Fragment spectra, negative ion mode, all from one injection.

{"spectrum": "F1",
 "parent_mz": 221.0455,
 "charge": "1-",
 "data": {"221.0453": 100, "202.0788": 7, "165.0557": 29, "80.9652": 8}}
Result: Composition C11H9O5-; not identified further.
Assigned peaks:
  165.0557 C9H9O3- (C2O2 lost)
  221.0453 precursor

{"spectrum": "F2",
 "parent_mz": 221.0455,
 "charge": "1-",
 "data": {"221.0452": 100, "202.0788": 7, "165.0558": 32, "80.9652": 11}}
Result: Composition C11H9O5-; not identified further.
Assigned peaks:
  165.0558 C9H9O3- (C2O2 lost)
  221.0452 precursor

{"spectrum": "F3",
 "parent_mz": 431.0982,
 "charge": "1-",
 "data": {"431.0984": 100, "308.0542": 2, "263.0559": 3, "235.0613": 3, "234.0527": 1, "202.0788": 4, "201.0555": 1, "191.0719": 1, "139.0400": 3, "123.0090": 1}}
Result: Likely formula C21H20O10 ([M-H]-, ion C21H19O10-).
Assigned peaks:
  139.0400 C7H7O3-
  191.0719 C11H11O3-
  201.0555 C12H9O3-
  234.0527 C12H10O5-•
  235.0613 C12H11O5- (C9H8O5 lost)
  263.0559 C13H11O6- (C8H8O4 lost)
  308.0542 C14H12O8-•
  431.0984 precursor

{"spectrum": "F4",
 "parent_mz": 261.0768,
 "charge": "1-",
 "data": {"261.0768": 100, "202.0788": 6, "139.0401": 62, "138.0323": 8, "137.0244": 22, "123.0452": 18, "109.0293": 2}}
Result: Composition C14H13O5-; not identified further.
Assigned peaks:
  123.0452 C7H7O2- (C7H6O3 lost)
  137.0244 C7H5O3- (C7H8O2 lost)
  138.0323 C7H6O3-•
  139.0401 C7H7O3- (C7H6O2 lost)
  261.0768 precursor

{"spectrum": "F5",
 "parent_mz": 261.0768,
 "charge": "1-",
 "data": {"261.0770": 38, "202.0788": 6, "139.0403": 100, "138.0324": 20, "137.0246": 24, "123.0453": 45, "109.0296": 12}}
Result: Composition C14H13O5-; not identified further.
Assigned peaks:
  109.0296 C6H5O2- (C8H8O3 lost)
  123.0453 C7H7O2- (C7H6O3 lost)
  137.0246 C7H5O3- (C7H8O2 lost)
  138.0324 C7H6O3-•
  139.0403 C7H7O3- (C7H6O2 lost)
  261.0770 precursor

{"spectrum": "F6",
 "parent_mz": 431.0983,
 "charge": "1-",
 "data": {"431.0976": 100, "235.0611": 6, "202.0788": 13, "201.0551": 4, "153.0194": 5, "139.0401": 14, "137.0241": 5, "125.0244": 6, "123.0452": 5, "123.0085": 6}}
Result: Likely formula C21H20O10 ([M-H]-, ion C21H19O10-).
Assigned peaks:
  123.0452 C7H7O2-
  125.0244 C6H5O3-
  137.0241 C7H5O3-
  139.0401 C7H7O3-
  153.0194 C7H5O4-
  201.0551 C12H9O3-
  235.0611 C12H11O5- (C9H8O5 lost)
  431.0976 precursor

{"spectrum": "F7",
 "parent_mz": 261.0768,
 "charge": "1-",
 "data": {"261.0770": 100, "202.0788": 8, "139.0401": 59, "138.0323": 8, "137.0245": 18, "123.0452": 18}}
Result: Composition C14H13O5-; not identified further.
Assigned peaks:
  123.0452 C7H7O2- (C7H6O3 lost)
  137.0245 C7H5O3- (C7H8O2 lost)
  138.0323 C7H6O3-•
  139.0401 C7H7O3- (C7H6O2 lost)
  261.0770 precursor

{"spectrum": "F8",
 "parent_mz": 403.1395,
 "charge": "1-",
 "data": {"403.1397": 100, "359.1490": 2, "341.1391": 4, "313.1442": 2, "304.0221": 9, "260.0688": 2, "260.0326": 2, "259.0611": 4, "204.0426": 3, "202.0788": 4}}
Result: Likely formula C21H24O8 ([M-H]-, ion C21H23O8-).
Assigned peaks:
  204.0426 C11H8O4-•
  259.0611 C14H11O5- (C7H12O3 lost)
  260.0326 C13H8O6-•
  260.0688 C14H12O5-•
  304.0221 C14H8O8-•
  313.1442 C19H21O4- (C2H2O4 lost)
  341.1391 C20H21O5- (CH2O3 lost)
  359.1490 C20H23O6- (CO2 lost)
  403.1397 precursor

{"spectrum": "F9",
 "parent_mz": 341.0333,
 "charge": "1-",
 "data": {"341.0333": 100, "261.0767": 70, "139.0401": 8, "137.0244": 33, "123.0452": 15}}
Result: Likely formula C14H14O8S ([M-H]-, ion C14H13O8S-).
Chance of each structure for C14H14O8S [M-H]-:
  Cc1cc(O)c(O)c(Oc2c(O)cc(C)cc2OS(=O)(=O)O)c1 (in silico) (5%)
  Cc1cc(O)c(O)c(Oc2cc(C)cc(OS(=O)(=O)O)c2O)c1 (in silico) (3%)
  Cc1cc(O)c(O)c(Oc2cc(C)cc(O)c2OS(=O)(=O)O)c1 (in silico) (3%)
  not listed (89%)
Assigned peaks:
  123.0452 C7H7O2-
  137.0244 C7H5O3-
  139.0401 C7H7O3-
  261.0767 C14H13O5- (SO3 lost)
  341.0333 precursor

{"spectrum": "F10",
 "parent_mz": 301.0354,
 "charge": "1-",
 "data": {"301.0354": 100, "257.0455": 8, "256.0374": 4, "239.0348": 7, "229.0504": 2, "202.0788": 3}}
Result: Composition C15H9O7-; not identified further.
Assigned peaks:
  229.0504 C13H9O4- (C2O3 lost)
  256.0374 C14H8O5-•
  257.0455 C14H9O5- (CO2 lost)
  301.0354 precursor

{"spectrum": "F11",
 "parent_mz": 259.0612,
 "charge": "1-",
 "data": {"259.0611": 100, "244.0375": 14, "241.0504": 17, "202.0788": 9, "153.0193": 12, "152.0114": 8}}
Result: Composition C14H11O5-; not identified further.
Assigned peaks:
  152.0114 C7H4O4-•
  153.0193 C7H5O4- (C7H6O lost)
  241.0504 C14H9O4- (H2O lost)
  244.0375 C13H8O5-•
  259.0611 precursor

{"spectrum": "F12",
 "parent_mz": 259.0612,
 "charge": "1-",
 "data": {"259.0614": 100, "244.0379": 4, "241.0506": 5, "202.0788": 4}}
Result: Likely formula C14H12O5 ([M-H]-, ion C14H11O5-).
Chance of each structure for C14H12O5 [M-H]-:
  COc1cc(O)c(C(=O)c2ccccc2O)cc1O (19%)
  not listed (81%)
Assigned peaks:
  241.0506 C14H9O4- (H2O lost)
  244.0379 C13H8O5-•
  259.0614 precursor

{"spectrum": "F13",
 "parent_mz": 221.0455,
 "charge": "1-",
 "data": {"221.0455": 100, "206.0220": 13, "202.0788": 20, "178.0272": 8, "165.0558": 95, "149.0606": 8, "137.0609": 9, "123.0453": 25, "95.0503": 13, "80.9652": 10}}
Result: Composition C11H9O5-; not identified further.
Assigned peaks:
  123.0453 C7H7O2- (C4H2O3 lost)
  137.0609 C8H9O2- (C3O3 lost)
  149.0606 C9H9O2- (C2O3 lost)
  165.0558 C9H9O3- (C2O2 lost)
  206.0220 C10H6O5-•
  221.0455 precursor

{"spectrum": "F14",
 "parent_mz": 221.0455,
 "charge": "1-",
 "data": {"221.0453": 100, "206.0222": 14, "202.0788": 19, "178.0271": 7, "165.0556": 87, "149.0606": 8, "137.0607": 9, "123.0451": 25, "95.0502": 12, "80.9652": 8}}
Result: Composition C11H9O5-; not identified further.
Assigned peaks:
  123.0451 C7H7O2- (C4H2O3 lost)
  137.0607 C8H9O2- (C3O3 lost)
  149.0606 C9H9O2- (C2O3 lost)
  165.0556 C9H9O3- (C2O2 lost)
  206.0222 C10H6O5-•
  221.0453 precursor

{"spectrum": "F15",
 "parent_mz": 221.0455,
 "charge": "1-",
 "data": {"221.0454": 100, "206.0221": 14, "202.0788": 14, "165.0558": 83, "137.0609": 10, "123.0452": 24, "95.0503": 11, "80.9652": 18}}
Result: Composition C11H9O5-; not identified further.
Assigned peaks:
  123.0452 C7H7O2- (C4H2O3 lost)
  137.0609 C8H9O2- (C3O3 lost)
  165.0558 C9H9O3- (C2O2 lost)
  206.0221 C10H6O5-•
  221.0454 precursor

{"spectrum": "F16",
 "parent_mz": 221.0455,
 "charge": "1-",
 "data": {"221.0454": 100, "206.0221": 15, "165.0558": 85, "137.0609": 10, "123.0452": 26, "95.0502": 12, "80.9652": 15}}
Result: Composition C11H9O5-; not identified further.
Assigned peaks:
  123.0452 C7H7O2- (C4H2O3 lost)
  137.0609 C8H9O2- (C3O3 lost)
  165.0558 C9H9O3- (C2O2 lost)
  206.0221 C10H6O5-•
  221.0454 precursor

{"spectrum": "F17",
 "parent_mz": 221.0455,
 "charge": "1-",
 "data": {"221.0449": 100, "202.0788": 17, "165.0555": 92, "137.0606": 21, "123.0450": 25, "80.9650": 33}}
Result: Composition C11H9O5-; not identified further.
Assigned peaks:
  123.0450 C7H7O2- (C4H2O3 lost)
  137.0606 C8H9O2- (C3O3 lost)
  165.0555 C9H9O3- (C2O2 lost)
  221.0449 precursor

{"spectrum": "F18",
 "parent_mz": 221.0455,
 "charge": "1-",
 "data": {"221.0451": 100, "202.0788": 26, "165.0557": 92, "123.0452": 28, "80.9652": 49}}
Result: Composition C11H9O5-; not identified further.
Assigned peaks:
  123.0452 C7H7O2- (C4H2O3 lost)
  165.0557 C9H9O3- (C2O2 lost)
  221.0451 precursor

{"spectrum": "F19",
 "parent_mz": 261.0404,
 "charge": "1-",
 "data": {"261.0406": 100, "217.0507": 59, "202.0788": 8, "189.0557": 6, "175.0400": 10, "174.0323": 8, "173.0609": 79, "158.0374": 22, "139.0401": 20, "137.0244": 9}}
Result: Composition C13H9O6-; not identified further.
Assigned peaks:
  137.0244 C7H5O3- (C6H4O3 lost)
  158.0374 C10H6O2-•
  173.0609 C11H9O2- (C2O4 lost)
  174.0323 C10H6O3-•
  175.0400 C10H7O3- (C3H2O3 lost)
  189.0557 C11H9O3- (C2O3 lost)
  217.0507 C12H9O4- (CO2 lost)
  261.0406 precursor

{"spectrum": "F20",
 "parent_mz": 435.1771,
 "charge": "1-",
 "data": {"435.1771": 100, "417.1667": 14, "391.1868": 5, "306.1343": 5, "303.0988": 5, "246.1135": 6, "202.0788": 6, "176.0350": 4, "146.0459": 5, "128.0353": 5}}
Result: Likely formula C21H28N2O8 ([M-H]-, ion C21H27N2O8-).
Assigned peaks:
  128.0353 C5H6NO3-
  146.0459 C5H8NO4-
  176.0350 C9H6NO3-
  246.1135 C14H16NO3- (C7H11NO5 lost)
  303.0988 C15H15N2O5- (C6H12O3 lost)
  306.1343 C16H20NO5- (C5H7NO3 lost)
  391.1868 C20H27N2O6- (CO2 lost)
  417.1667 C21H25N2O7- (H2O lost)
  435.1771 precursor
